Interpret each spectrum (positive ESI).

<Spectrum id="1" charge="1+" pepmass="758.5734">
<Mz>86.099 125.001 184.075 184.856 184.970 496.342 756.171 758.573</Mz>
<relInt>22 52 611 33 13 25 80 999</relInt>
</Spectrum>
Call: Level 3: PC 34:2 | C42H80NO8P | [M+H]+. Only the total of carbons and double bonds is known. Elutes at 6.2 min.
Assigned peaks: 125.001 C2H6O4P+ | 184.075 C5H15NO4P+ | 496.342 C24H51NO7P+ | 758.573 precursor

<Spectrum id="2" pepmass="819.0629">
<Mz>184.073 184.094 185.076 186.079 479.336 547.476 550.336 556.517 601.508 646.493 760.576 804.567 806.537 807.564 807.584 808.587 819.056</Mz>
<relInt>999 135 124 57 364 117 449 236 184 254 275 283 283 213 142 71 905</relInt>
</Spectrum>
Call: No annotation. Elutes at 6.1 min.

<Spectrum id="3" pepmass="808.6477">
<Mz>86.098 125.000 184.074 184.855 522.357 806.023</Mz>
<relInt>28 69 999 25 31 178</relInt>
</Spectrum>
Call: Not annotated. Elutes at 6.3 min.

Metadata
Source given for the study: Homo sapiens/Rattus norvegicus
Method: QTOF positive mode
Study: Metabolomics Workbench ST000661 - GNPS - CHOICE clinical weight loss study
